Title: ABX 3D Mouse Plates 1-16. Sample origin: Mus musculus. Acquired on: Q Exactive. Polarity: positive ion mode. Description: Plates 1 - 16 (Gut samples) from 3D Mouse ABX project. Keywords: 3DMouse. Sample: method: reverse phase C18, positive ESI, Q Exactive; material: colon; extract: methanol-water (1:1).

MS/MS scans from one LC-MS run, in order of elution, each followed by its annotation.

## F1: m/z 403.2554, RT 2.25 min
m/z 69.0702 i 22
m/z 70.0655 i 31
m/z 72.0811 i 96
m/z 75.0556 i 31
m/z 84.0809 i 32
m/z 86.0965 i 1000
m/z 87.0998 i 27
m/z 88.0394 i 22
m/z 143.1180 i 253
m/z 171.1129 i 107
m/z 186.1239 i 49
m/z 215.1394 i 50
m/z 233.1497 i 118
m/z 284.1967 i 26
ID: C18H35N4O6+; most likely C18H34N4O6 as [M+H]+. No structure assigned. Likely class: Polypeptides. Estimated probability 0.98.
Peak assignments: 233.1497 C10H21N2O4+ (loss of C8H14N2O2); 215.1394 C10H19N2O3+ (loss of C8H16N2O3); 186.1239 C8H16N3O2+; 171.1129 C8H15N2O2+; 143.1180 C7H15N2O+; 86.0965 C5H12N+; 72.0811 C4H10N+

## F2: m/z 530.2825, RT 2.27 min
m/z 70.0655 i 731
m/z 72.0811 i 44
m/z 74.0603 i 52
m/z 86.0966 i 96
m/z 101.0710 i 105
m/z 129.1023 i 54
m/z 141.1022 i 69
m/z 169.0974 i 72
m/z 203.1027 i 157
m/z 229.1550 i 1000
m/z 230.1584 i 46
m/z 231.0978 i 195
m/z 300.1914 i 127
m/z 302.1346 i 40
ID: C23H40N5O9+; most likely C23H39N5O9 as [M+H]+. No structure assigned. Likely class: Polypeptides. Estimated probability 0.99.
Peak assignments: 300.1914 C14H26N3O4+; 231.0978 C9H15N2O5+; 229.1550 C11H21N2O3+; 203.1027 C8H15N2O4+; 169.0974 C8H13N2O2+; 141.1022 C7H13N2O+; 101.0710 C4H9N2O+; 86.0966 C5H12N+; 74.0603 C3H8NO+; 72.0811 C4H10N+; 70.0655 C4H8N+

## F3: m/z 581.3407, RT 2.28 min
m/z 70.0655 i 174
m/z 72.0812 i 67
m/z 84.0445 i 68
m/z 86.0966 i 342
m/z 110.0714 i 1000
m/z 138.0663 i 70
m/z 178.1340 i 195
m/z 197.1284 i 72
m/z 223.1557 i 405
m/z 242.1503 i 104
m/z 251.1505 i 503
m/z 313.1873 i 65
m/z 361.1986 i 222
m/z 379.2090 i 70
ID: C26H45N8O7+; most likely C26H44N8O7 as [M+H]+. No structure assigned. Estimated probability 0.94.
Structure candidates for C26H44N8O7 [M+H]+, most likely first: CC(C)CC(NC(=O)C(N)Cc1cnc[nH]1)C(=O)NC(CCC(N)=O)C(=O)NC(CC(C)C)C(=O)NC(C)C(=O)O (in silico) 0.08; CC(C)CC(N)C(=O)NC(Cc1cnc[nH]1)C(=O)NC(CCC(N)=O)C(=O)NC(CC(C)C)C(=O)NC(C)C(=O)O (in silico) 0.04; other 0.88
Peak assignments: 379.2090 C17H27N6O4+; 251.1505 C12H19N4O2+; 242.1503 C11H20N3O3+; 223.1557 C11H19N4O+; 197.1284 C10H17N2O2+; 178.1340 C10H16N3+; 138.0663 C6H8N3O+; 110.0714 C5H8N3+; 86.0966 C5H12N+; 84.0445 C4H6NO+; 72.0812 C4H10N+; 70.0655 C4H8N+

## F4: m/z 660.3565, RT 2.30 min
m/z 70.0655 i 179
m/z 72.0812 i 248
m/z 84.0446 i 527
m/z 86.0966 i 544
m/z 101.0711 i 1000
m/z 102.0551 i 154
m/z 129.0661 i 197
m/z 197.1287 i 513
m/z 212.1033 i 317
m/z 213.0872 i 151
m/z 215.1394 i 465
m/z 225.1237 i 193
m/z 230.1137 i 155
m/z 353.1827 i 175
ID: C28H50N7O11+; most likely C28H49N7O11 as [M+H]+. No structure assigned. Likely class: Carboxylic acids and derivatives. Estimated probability 0.96.
Peak assignments: 230.1137 C9H16N3O4+; 225.1237 C11H17N2O3+; 215.1394 C10H19N2O3+; 213.0872 C9H13N2O4+; 212.1033 C9H14N3O3+; 197.1287 C10H17N2O2+; 129.0661 C5H9N2O2+; 102.0551 C4H8NO2+; 101.0711 C4H9N2O+; 86.0966 C5H12N+; 84.0446 C4H6NO+; 72.0812 C4H10N+; 70.0655 C4H8N+

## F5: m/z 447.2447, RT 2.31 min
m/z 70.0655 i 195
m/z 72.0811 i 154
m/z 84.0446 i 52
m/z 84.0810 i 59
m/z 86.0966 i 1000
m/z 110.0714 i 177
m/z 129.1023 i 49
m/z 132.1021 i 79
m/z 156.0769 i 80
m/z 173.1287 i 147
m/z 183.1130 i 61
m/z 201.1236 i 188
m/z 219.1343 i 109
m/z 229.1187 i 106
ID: C19H35N4O8+; most likely C19H34N4O8 as [M+H]+. No structure assigned. Likely class: Polypeptides. Estimated probability 0.94.
Structure candidates for C19H34N4O8 [M+H]+, most likely first: CCC(C)C(NC(=O)C(CO)NC(=O)C(CC(=O)O)NC(=O)C(N)CC(C)C)C(=O)O (in silico) 0.08; CC(C)CC(N)C(=O)NC(CC(=O)O)C(=O)NC(CO)C(=O)NC(CC(C)C)C(=O)O (in silico) 0.04; other 0.88
Peak assignments: 229.1187 C10H17N2O4+; 219.1343 C9H19N2O4+; 201.1236 C9H17N2O3+; 183.1130 C9H15N2O2+; 173.1287 C8H17N2O2+; 156.0769 C6H10N3O2+; 132.1021 C6H14NO2+; 110.0714 C5H8N3+; 86.0966 C5H12N+; 84.0810 C5H10N+; 84.0446 C4H6NO+; 72.0811 C4H10N+; 70.0655 C4H8N+

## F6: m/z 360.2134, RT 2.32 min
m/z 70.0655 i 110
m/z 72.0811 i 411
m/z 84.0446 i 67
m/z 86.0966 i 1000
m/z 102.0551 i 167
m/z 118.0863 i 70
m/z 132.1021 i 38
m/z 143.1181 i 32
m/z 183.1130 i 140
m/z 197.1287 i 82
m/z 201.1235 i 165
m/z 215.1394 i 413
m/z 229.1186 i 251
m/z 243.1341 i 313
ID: C16H30N3O6+; most likely C16H29N3O6 as [M+H]+. No structure assigned. Estimated probability 0.99.
Structure candidates for C16H29N3O6 [M+H]+, most likely first: Ile-Glu-Val, CCC(C)C(N)C(=O)NC(CCC(=O)O)C(=O)NC(C(=O)O)C(C)C 0.43; Leu-Glu-Val, CC(C)CC(N)C(=O)NC(CCC(=O)O)C(=O)NC(C(=O)O)C(C)C 0.09; other 0.48
Peak assignments: 243.1341 C11H19N2O4+ (loss of C5H11NO2); 229.1186 C10H17N2O4+ (loss of C6H13NO2); 215.1394 C10H19N2O3+ (loss of C6H11NO3); 201.1235 C9H17N2O3+ (loss of C7H13NO3); 197.1287 C10H17N2O2+ (loss of C6H13NO4); 183.1130 C9H15N2O2+ (loss of C7H15NO4); 118.0863 C5H12NO2+; 102.0551 C4H8NO2+; 86.0966 C5H12N+; 84.0446 C4H6NO+; 72.0811 C4H10N+; 70.0655 C4H8N+

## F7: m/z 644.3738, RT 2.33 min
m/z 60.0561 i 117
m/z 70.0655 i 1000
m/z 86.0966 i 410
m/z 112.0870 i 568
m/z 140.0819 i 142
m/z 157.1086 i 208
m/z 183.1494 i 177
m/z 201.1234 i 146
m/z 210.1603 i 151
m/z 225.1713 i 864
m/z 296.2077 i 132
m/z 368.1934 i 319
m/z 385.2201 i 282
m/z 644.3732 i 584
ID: C27H50N9O9+; most likely C27H49N9O9 as [M+H]+. No structure assigned. Estimated probability 0.97.
Peak assignments: 644.3732 C27H50N9O9+ precursor; 225.1713 C11H21N4O+; 210.1603 C11H20N3O+; 201.1234 C9H17N2O3+; 183.1494 C10H19N2O+; 157.1086 C6H13N4O+; 140.0819 C6H10N3O+; 112.0870 C5H10N3+; 86.0966 C5H12N+; 70.0655 C4H8N+

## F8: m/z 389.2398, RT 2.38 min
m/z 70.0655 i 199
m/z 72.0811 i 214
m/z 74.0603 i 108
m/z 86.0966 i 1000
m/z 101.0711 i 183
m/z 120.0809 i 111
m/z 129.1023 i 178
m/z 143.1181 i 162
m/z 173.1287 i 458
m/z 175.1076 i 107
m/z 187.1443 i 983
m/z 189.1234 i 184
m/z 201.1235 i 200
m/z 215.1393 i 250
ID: C17H33N4O6+; most likely C17H32N4O6 as [M+H]+. No structure assigned. Estimated probability 0.98.
Peak assignments: 215.1393 C10H19N2O3+ (loss of C7H14N2O3); 201.1235 C9H17N2O3+ (loss of C8H16N2O3); 189.1234 C8H17N2O3+; 187.1443 C9H19N2O2+; 175.1076 C7H15N2O3+; 173.1287 C8H17N2O2+; 143.1181 C7H15N2O+; 120.0809 C8H10N+; 101.0711 C4H9N2O+; 86.0966 C5H12N+; 74.0603 C3H8NO+; 72.0811 C4H10N+; 70.0655 C4H8N+

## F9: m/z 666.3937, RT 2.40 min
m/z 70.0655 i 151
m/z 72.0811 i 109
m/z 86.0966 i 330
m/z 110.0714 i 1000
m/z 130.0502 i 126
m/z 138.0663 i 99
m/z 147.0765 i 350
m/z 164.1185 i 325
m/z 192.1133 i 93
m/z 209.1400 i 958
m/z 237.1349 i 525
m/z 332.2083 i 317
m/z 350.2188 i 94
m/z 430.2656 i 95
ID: C30H52N9O8+; most likely C30H51N9O8 as [M+H]+. No structure assigned. Estimated probability 0.95.
Peak assignments: 430.2656 C19H36N5O6+; 237.1349 C11H17N4O2+; 209.1400 C10H17N4O+; 192.1133 C10H14N3O+; 164.1185 C9H14N3+; 147.0765 C5H11N2O3+; 138.0663 C6H8N3O+; 130.0502 C5H8NO3+; 110.0714 C5H8N3+; 86.0966 C5H12N+; 72.0811 C4H10N+; 70.0655 C4H8N+

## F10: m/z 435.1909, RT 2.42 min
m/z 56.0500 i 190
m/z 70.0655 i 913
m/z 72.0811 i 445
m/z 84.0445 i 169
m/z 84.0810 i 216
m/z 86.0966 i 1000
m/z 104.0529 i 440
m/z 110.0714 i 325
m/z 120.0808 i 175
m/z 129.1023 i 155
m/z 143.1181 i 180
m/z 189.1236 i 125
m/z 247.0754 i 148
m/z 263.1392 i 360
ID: C17H31N4O7S+; most likely C17H30N4O7S as [M+H]+. No structure assigned. Likely class: Polypeptides. Estimated probability 0.98.
Peak assignments: 263.1392 C14H19N2O3+ (loss of C3H12N2O4S); 247.0754 C9H15N2O4S+ (loss of C8H16N2O3); 189.1236 C8H17N2O3+; 143.1181 C7H15N2O+; 120.0808 C8H10N+; 110.0714 C5H8N3+; 104.0529 C4H10NS+; 86.0966 C5H12N+; 84.0810 C5H10N+; 84.0445 C4H6NO+; 72.0811 C4H10N+; 70.0655 C4H8N+; 56.0500 C3H6N+

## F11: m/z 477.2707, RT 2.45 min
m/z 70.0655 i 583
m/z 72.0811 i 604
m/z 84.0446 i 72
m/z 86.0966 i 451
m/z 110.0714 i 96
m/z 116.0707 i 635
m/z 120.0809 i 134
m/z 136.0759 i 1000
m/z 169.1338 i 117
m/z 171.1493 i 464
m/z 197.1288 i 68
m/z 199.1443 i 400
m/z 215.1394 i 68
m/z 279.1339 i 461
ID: C24H37N4O6+; most likely C24H36N4O6 as [M+H]+. No structure assigned. Likely class: Polypeptides. Estimated probability 0.99.
Structure candidates for C24H36N4O6 [M+H]+, most likely first: CC(C)C(N)C(=O)NC(C(=O)NC(Cc1ccc(O)cc1)C(=O)N1CCCC1C(=O)O)C(C)C (in silico) 0.19; other 0.81
Peak assignments: 279.1339 C14H19N2O4+ (loss of C10H18N2O2); 215.1394 C10H19N2O3+; 199.1443 C10H19N2O2+; 197.1288 C10H17N2O2+; 171.1493 C9H19N2O+; 169.1338 C9H17N2O+; 136.0759 C8H10NO+; 120.0809 C8H10N+; 116.0707 C5H10NO2+; 110.0714 C5H8N3+; 86.0966 C5H12N+; 84.0446 C4H6NO+; 72.0811 C4H10N+; 70.0655 C4H8N+

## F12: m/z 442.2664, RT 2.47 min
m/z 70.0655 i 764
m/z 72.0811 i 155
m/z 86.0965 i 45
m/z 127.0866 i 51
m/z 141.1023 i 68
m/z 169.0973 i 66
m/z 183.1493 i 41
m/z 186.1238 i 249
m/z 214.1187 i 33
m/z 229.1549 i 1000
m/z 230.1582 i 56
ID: C20H36N5O6+; most likely C20H35N5O6 as [M+H]+. No structure assigned. Estimated probability 0.99.
Structure candidates for C20H35N5O6 [M+H]+, most likely first: CCC(C)C(NC(=O)C1CCCN1C(=O)C(NC(=O)C(N)CC(N)=O)C(C)C)C(=O)O (in silico) 0.10; CC(C)CC(NC(=O)C1CCCN1C(=O)C(NC(=O)C(N)CC(N)=O)C(C)C)C(=O)O (in silico) 0.05; other 0.85
Peak assignments: 229.1549 C11H21N2O3+; 186.1238 C8H16N3O2+; 183.1493 C10H19N2O+; 169.0973 C8H13N2O2+; 141.1023 C7H13N2O+; 127.0866 C6H11N2O+; 86.0965 C5H12N+; 72.0811 C4H10N+; 70.0655 C4H8N+

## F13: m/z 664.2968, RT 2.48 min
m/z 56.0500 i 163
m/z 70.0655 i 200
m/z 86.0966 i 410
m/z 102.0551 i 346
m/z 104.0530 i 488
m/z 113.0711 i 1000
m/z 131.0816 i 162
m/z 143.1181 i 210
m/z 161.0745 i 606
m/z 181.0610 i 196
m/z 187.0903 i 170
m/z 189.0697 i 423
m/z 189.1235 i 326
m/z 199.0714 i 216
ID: C26H46N7O11S+; most likely C26H45N7O11S as [M+H]+. No structure assigned. Estimated probability 0.90.
Peak assignments: 199.0714 C8H11N2O4+; 189.1235 C8H17N2O3+; 187.0903 C8H15N2OS+; 181.0610 C8H9N2O3+; 161.0745 C6H13N2OS+; 143.1181 C7H15N2O+; 131.0816 C5H11N2O2+; 113.0711 C5H9N2O+; 104.0530 C4H10NS+; 102.0551 C4H8NO2+; 86.0966 C5H12N+; 70.0655 C4H8N+; 56.0500 C3H6N+

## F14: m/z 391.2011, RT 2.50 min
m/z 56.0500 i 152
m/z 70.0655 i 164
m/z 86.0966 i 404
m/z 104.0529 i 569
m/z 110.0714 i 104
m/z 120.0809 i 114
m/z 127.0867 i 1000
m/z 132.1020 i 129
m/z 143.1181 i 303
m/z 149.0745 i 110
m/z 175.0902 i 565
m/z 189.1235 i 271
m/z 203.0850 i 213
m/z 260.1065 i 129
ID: C16H31N4O5S+; most likely C16H30N4O5S as [M+H]+. No structure assigned. Likely class: Polypeptides. Estimated probability 0.91.
Peak assignments: 260.1065 C10H18N3O3S+ (loss of C6H13NO2); 189.1235 C8H17N2O3+; 175.0902 C7H15N2OS+; 149.0745 C5H13N2OS+; 143.1181 C7H15N2O+; 132.1020 C6H14NO2+; 127.0867 C6H11N2O+; 120.0809 C8H10N+; 110.0714 C5H8N3+; 104.0529 C4H10NS+; 86.0966 C5H12N+; 70.0655 C4H8N+; 56.0500 C3H6N+

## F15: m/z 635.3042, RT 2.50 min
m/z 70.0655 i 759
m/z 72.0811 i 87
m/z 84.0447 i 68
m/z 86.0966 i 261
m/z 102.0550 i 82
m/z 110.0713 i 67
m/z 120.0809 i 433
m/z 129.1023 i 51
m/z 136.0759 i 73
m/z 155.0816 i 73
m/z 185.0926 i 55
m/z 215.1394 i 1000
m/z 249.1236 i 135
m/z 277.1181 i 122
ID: C29H43N6O10+; most likely C29H42N6O10 as [M+H]+. No structure assigned. Estimated probability 0.92.
Structure candidates for C29H42N6O10 [M+H]+, most likely first: CC(C)C(NC(=O)C1CCCN1C(=O)C(CO)NC(=O)CNC(=O)C(CCC(=O)O)NC(=O)C(N)Cc1ccccc1)C(=O)O (in silico) 0.21; other 0.79
Peak assignments: 277.1181 C14H17N2O4+; 249.1236 C13H17N2O3+; 215.1394 C10H19N2O3+; 185.0926 C8H13N2O3+; 155.0816 C7H11N2O2+; 136.0759 C8H10NO+; 120.0809 C8H10N+; 110.0713 C5H8N3+; 102.0550 C4H8NO2+; 86.0966 C5H12N+; 84.0447 C4H6NO+; 72.0811 C4H10N+; 70.0655 C4H8N+

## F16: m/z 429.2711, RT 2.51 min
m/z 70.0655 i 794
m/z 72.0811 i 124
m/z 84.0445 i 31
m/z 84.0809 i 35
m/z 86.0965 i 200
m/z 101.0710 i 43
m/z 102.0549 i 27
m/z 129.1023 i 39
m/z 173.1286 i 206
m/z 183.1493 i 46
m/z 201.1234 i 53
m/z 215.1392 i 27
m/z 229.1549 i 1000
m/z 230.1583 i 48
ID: C20H37N4O6+; most likely C20H36N4O6 as [M+H]+. No structure assigned. Estimated probability 0.99.
Structure candidates for C20H36N4O6 [M+H]+, most likely first: CCC(C)C(NC(=O)C1CCCN1C(=O)C(NC(=O)C(N)C(C)O)C(C)C)C(=O)O (in silico) 0.09; CC(C)CC(NC(=O)C1CCCN1C(=O)C(NC(=O)C(N)C(C)O)C(C)C)C(=O)O (in silico) 0.03; other 0.88
Peak assignments: 229.1549 C11H21N2O3+; 201.1234 C9H17N2O3+; 183.1493 C10H19N2O+; 173.1286 C8H17N2O2+; 101.0710 C4H9N2O+; 86.0965 C5H12N+; 72.0811 C4H10N+; 70.0655 C4H8N+

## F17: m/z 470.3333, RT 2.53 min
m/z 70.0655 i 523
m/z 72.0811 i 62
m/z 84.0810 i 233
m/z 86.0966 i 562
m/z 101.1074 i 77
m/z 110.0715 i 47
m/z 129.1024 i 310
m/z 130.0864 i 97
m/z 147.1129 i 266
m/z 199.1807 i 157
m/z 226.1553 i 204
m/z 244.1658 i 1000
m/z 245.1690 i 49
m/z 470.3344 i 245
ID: Ion formula C23H44N5O5+; adduct and structure open. Likely class: Polypeptides. Estimated probability 1.00.
Peak assignments: 470.3344 C23H44N5O5+ precursor; 244.1658 C11H22N3O3+; 226.1553 C11H20N3O2+; 199.1807 C11H23N2O+; 147.1129 C6H15N2O2+; 130.0864 C6H12NO2+; 110.0715 C5H8N3+; 101.1074 C5H13N2+; 86.0966 C5H12N+; 84.0810 C5H10N+; 72.0811 C4H10N+; 70.0655 C4H8N+

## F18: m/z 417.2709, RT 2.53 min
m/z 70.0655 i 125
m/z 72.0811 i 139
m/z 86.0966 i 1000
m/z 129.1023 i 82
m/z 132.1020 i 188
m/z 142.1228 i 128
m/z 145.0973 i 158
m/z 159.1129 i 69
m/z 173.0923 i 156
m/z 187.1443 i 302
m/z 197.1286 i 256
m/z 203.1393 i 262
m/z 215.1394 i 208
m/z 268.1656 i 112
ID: C19H37N4O6+; most likely C19H36N4O6 as [M+H]+. No structure assigned. Likely class: Polypeptides. Estimated probability 0.98.
Peak assignments: 268.1656 C13H22N3O3+ (loss of C6H15NO3); 215.1394 C10H19N2O3+; 203.1393 C9H19N2O3+; 197.1286 C10H17N2O2+; 187.1443 C9H19N2O2+; 173.0923 C7H13N2O3+; 159.1129 C7H15N2O2+; 145.0973 C6H13N2O2+; 142.1228 C8H16NO+; 132.1020 C6H14NO2+; 86.0966 C5H12N+; 72.0811 C4H10N+; 70.0655 C4H8N+

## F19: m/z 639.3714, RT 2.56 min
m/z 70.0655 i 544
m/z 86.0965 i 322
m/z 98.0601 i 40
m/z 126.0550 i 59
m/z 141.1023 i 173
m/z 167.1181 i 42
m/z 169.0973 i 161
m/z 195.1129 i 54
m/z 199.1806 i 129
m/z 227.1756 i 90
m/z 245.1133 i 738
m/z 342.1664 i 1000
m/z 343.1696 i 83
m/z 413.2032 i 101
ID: C30H51N6O9+; most likely C30H50N6O9 as [M+H]+. No structure assigned. Likely class: Polypeptides. Estimated probability 0.99.
Structure candidates for C30H50N6O9 [M+H]+, most likely first: CCC(C)C(N)C(=O)NC(C(=O)NC(C)C(=O)N1CCCC1C(=O)N1CCCC1C(=O)NC(CCC(=O)O)C(=O)O)C(C)CC (in silico) 0.08; CCC(C)C(N)C(=O)NC(CC(C)C)C(=O)NC(C)C(=O)N1CCCC1C(=O)N1CCCC1C(=O)NC(CCC(=O)O)C(=O)O (in silico) 0.03; other 0.89
Peak assignments: 413.2032 C18H29N4O7+; 342.1664 C15H24N3O6+; 245.1133 C10H17N2O5+; 227.1756 C12H23N2O2+; 199.1806 C11H23N2O+; 195.1129 C10H15N2O2+; 169.0973 C8H13N2O2+; 167.1181 C9H15N2O+; 141.1023 C7H13N2O+; 126.0550 C6H8NO2+; 86.0965 C5H12N+; 70.0655 C4H8N+

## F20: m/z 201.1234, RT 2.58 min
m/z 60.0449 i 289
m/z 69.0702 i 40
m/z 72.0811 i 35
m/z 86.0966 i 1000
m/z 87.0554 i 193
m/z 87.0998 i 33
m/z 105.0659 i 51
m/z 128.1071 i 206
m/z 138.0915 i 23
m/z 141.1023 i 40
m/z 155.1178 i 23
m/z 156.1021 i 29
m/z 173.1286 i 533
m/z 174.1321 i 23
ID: Ion formula C9H17N2O3+; adduct and structure open. Likely class: Carboxylic acids and derivatives. Estimated probability 1.00.
Peak assignments: 173.1286 C8H17N2O2+ (loss of CO); 141.1023 C7H13N2O+ (loss of C2H4O2); 128.1071 C7H14NO+ (loss of C2H3NO2); 105.0659 C3H9N2O2+ (loss of C6H8O); 87.0554 C3H7N2O+ (loss of C6H10O2); 86.0966 C5H12N+ (loss of C4H5NO3); 60.0449 C2H6NO+ (loss of C7H11NO2)

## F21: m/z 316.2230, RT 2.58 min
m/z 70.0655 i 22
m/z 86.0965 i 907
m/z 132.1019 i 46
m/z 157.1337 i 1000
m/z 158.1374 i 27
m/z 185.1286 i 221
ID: C15H30N3O4+; most likely C15H29N3O4 as [M+H]+. No structure assigned. Estimated probability 1.00.
Structure candidates for C15H29N3O4 [M+H]+, most likely first: Ala-Ile-Ile, CCC(C)C(NC(=O)C(NC(=O)C(C)N)C(C)CC)C(=O)O 0.08; Ala-Ile-Leu, CCC(C)C(NC(=O)C(C)N)C(=O)NC(CC(C)C)C(=O)O 0.06; Ala-Leu-Ile, CCC(C)C(NC(=O)C(CC(C)C)NC(=O)C(C)N)C(=O)O 0.05; Ala-Leu-Leu, CC(C)CC(NC(=O)C(CC(C)C)NC(=O)C(C)N)C(=O)O 0.03; other 0.78
Peak assignments: 185.1286 C9H17N2O2+ (loss of C6H13NO2); 157.1337 C8H17N2O+ (loss of C7H13NO3); 132.1019 C6H14NO2+ (loss of C9H16N2O2); 86.0965 C5H12N+

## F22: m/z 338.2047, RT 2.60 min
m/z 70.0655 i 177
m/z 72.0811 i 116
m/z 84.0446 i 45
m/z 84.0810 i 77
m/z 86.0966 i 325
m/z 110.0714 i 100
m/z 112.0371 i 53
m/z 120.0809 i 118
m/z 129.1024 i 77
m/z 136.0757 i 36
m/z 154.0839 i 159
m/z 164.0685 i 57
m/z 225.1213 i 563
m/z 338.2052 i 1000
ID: C15H29N3NaO4+; most likely C15H29N3O4 as [M+Na]+. No structure assigned. Estimated probability 0.97.
Peak assignments: 338.2052 C15H29N3NaO4+ precursor; 225.1213 C9H18N2NaO3+ (loss of C6H11NO); 164.0685 C7H11NNaO2+ (loss of C8H18N2O2); 154.0839 C6H13NNaO2+ (loss of C9H16N2O2); 136.0757 C8H10NO+; 120.0809 C8H10N+; 112.0371 C3H7NNaO2+; 110.0714 C5H8N3+; 86.0966 C5H12N+; 84.0810 C5H10N+; 84.0446 C4H6NO+; 72.0811 C4H10N+; 70.0655 C4H8N+

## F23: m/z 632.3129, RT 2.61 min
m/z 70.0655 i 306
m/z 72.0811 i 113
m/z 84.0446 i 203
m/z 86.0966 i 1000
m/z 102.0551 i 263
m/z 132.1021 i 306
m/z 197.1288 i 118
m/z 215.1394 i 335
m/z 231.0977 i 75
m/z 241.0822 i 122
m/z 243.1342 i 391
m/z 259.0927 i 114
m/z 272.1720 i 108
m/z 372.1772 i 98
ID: C27H46N5O12+; most likely C27H45N5O12 as [M+H]+. No structure assigned. Estimated probability 0.92.
Peak assignments: 372.1772 C16H26N3O7+; 272.1720 C11H22N5O3+; 259.0927 C10H15N2O6+; 243.1342 C11H19N2O4+; 241.0822 C10H13N2O5+; 231.0977 C9H15N2O5+; 215.1394 C10H19N2O3+; 197.1288 C10H17N2O2+; 132.1021 C6H14NO2+; 102.0551 C4H8NO2+; 86.0966 C5H12N+; 84.0446 C4H6NO+; 72.0811 C4H10N+; 70.0655 C4H8N+

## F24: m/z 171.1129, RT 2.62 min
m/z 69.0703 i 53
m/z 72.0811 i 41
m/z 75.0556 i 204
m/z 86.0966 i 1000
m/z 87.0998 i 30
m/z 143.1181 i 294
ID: Ion formula C8H15N2O2+; adduct and structure open. Likely class: Carboxylic acids and derivatives. Estimated probability 1.00.
Structure candidates, most likely first: Gly-Ile, CCC(C)C(NC(=O)CN)C(=O)O as [M+H-H2O]+ 0.30; CCC(C)C1NC(=O)CNC1=O as [M+H]+ 0.07; Gly-Leu, CC(C)CC(NC(=O)CN)C(=O)O as [M+H-H2O]+ 0.03; other 0.60
Peak assignments: 143.1181 C7H15N2O+ (loss of CO); 86.0966 C5H12N+ (loss of C3H3NO2); 75.0556 C2H7N2O+ (loss of C6H8O); 72.0811 C4H10N+ (loss of C4H5NO2); 69.0703 C5H9+ (loss of C3H6N2O2)

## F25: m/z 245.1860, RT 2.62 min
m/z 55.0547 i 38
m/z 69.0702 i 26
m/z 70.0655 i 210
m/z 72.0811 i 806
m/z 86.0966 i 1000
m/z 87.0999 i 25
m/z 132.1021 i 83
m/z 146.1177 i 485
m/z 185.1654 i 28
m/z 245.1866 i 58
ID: C12H25N2O3+; most likely C12H24N2O3 as [M+H]+. No structure assigned. Likely class: Carboxylic acids and derivatives. Estimated probability 1.00.
Peak assignments: 245.1866 C12H25N2O3+ precursor; 146.1177 C7H16NO2+ (loss of C5H9NO); 132.1021 C6H14NO2+ (loss of C6H11NO); 86.0966 C5H12N+ (loss of C7H13NO3); 72.0811 C4H10N+ (loss of C8H15NO3); 70.0655 C4H8N+ (loss of C8H17NO3)

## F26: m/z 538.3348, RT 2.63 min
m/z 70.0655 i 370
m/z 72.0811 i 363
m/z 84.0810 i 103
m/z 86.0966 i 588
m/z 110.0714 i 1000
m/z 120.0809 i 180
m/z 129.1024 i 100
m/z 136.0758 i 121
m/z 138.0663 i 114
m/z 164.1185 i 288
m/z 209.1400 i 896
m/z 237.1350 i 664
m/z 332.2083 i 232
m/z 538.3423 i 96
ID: C25H44N7O6+; most likely C25H43N7O6 as [M+H]+. No structure assigned. Likely class: Polypeptides. Estimated probability 0.96.
Peak assignments: 237.1350 C11H17N4O2+; 209.1400 C10H17N4O+; 164.1185 C9H14N3+; 138.0663 C6H8N3O+; 136.0758 C8H10NO+; 120.0809 C8H10N+; 110.0714 C5H8N3+; 86.0966 C5H12N+; 84.0810 C5H10N+; 72.0811 C4H10N+; 70.0655 C4H8N+

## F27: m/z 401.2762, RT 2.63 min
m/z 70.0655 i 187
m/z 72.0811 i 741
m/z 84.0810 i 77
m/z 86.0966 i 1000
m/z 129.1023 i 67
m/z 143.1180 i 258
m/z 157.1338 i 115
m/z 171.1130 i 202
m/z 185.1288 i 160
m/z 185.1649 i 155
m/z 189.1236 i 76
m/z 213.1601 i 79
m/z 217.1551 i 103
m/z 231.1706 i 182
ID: C19H37N4O5+; most likely C19H36N4O5 as [M+H]+. No structure assigned. Estimated probability 0.95.
Peak assignments: 231.1706 C11H23N2O3+ (loss of C8H14N2O2); 217.1551 C10H21N2O3+ (loss of C9H16N2O2); 213.1601 C11H21N2O2+ (loss of C8H16N2O3); 189.1236 C8H17N2O3+; 185.1649 C10H21N2O+; 185.1288 C9H17N2O2+; 171.1130 C8H15N2O2+; 157.1338 C8H17N2O+; 143.1180 C7H15N2O+; 86.0966 C5H12N+; 84.0810 C5H10N+; 72.0811 C4H10N+; 70.0655 C4H8N+

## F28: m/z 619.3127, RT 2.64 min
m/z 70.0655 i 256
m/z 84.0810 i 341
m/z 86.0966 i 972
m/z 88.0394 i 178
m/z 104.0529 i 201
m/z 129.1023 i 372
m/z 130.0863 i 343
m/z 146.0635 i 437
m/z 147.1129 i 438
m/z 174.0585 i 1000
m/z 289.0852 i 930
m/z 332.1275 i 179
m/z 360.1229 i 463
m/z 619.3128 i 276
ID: C26H47N6O9S+; most likely C26H46N6O9S as [M+H]+. No structure assigned. Likely class: Polypeptides. Estimated probability 0.99.
Structure candidates for C26H46N6O9S [M+H]+, most likely first: CCC(C)C(NC(=O)C(C)NC(=O)C(CC(=O)O)NC(=O)C(CCSC)NC(C)=O)C(=O)NC(CCCCN)C(=O)O (in silico) 0.15; other 0.85
Peak assignments: 619.3128 C26H47N6O9S+ precursor; 360.1229 C14H22N3O6S+; 174.0585 C7H12NO2S+; 147.1129 C6H15N2O2+; 146.0635 C6H12NOS+; 130.0863 C6H12NO2+; 104.0529 C4H10NS+; 88.0394 C3H6NO2+; 86.0966 C5H12N+; 84.0810 C5H10N+; 70.0655 C4H8N+

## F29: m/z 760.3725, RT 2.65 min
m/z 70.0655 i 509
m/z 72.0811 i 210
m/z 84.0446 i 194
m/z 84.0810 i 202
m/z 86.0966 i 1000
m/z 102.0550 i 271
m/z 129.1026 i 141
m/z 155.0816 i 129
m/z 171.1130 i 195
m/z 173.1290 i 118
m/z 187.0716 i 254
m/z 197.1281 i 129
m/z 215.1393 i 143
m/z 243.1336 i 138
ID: Ion formula C32H54N7O14+; adduct and structure open. Estimated probability 0.97.
Peak assignments: 243.1336 C11H19N2O4+; 215.1393 C10H19N2O3+; 197.1281 C10H17N2O2+; 187.0716 C7H11N2O4+; 173.1290 C8H17N2O2+; 171.1130 C8H15N2O2+; 155.0816 C7H11N2O2+; 102.0550 C4H8NO2+; 86.0966 C5H12N+; 84.0810 C5H10N+; 84.0446 C4H6NO+; 72.0811 C4H10N+; 70.0655 C4H8N+

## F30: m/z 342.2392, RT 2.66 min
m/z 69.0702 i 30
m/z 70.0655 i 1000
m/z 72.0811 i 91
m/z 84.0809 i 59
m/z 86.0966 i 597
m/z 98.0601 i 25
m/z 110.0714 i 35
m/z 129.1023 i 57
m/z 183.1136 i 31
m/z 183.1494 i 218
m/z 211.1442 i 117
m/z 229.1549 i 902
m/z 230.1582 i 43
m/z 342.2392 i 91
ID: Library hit: diprotin A; C17H31N3O4; [M+H]+; CCC(C)C(N)C(=O)N1CCCC1C(=O)NC(C(=O)O)C(C)CC. Regioisomers cannot be ruled out by MS2. Compound class: Organic acids and derivatives > Carboxylic acids and derivatives.
Peak assignments: 342.2392 C17H32N3O4+ precursor; 229.1549 C11H21N2O3+ (loss of C6H11NO); 211.1442 C11H19N2O2+ (loss of C6H13NO2); 183.1494 C10H19N2O+ (loss of C7H13NO3); 98.0601 C5H8NO+; 86.0966 C5H12N+; 84.0809 C5H10N+; 72.0811 C4H10N+; 70.0655 C4H8N+

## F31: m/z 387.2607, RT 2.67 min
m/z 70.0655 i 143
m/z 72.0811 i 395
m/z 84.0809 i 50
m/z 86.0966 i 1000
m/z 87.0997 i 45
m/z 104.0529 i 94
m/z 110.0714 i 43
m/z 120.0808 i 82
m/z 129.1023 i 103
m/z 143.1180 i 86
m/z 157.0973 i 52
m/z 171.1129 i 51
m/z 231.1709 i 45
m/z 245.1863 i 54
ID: C18H35N4O5+; most likely C18H34N4O5 as [M+H]+. No structure assigned. Likely class: Polypeptides. Estimated probability 0.98.
Peak assignments: 245.1863 C12H25N2O3+ (loss of C6H10N2O2); 231.1709 C11H23N2O3+ (loss of C7H12N2O2); 171.1129 C8H15N2O2+; 157.0973 C7H13N2O2+; 143.1180 C7H15N2O+; 120.0808 C8H10N+; 110.0714 C5H8N3+; 86.0966 C5H12N+; 84.0809 C5H10N+; 72.0811 C4H10N+; 70.0655 C4H8N+

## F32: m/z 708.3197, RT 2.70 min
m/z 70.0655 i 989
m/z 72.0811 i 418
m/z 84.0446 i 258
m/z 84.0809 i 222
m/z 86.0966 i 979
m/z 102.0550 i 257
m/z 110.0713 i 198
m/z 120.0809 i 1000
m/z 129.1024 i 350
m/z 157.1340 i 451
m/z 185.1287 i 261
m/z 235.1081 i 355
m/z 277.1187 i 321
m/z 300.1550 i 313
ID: C31H46N7O12+; most likely C31H45N7O12 as [M+H]+. No structure assigned. Estimated probability 0.96.
Peak assignments: 300.1550 C13H22N3O5+; 235.1081 C12H15N2O3+; 185.1287 C9H17N2O2+; 157.1340 C8H17N2O+; 120.0809 C8H10N+; 110.0713 C5H8N3+; 102.0550 C4H8NO2+; 86.0966 C5H12N+; 84.0809 C5H10N+; 84.0446 C4H6NO+; 72.0811 C4H10N+; 70.0655 C4H8N+

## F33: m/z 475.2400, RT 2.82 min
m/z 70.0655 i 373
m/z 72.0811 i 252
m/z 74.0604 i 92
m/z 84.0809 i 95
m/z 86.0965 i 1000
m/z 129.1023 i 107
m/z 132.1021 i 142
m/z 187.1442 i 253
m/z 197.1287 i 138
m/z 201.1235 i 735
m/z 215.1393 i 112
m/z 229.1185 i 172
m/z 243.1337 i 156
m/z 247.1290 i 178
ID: C20H35N4O9+; most likely C20H34N4O9 as [M+H]+. No structure assigned. Likely class: Polypeptides. Estimated probability 0.98.
Peak assignments: 247.1290 C10H19N2O5+; 243.1337 C11H19N2O4+; 229.1185 C10H17N2O4+; 215.1393 C10H19N2O3+; 201.1235 C9H17N2O3+; 197.1287 C10H17N2O2+; 187.1442 C9H19N2O2+; 132.1021 C6H14NO2+; 86.0965 C5H12N+; 84.0809 C5H10N+; 74.0604 C3H8NO+; 72.0811 C4H10N+; 70.0655 C4H8N+
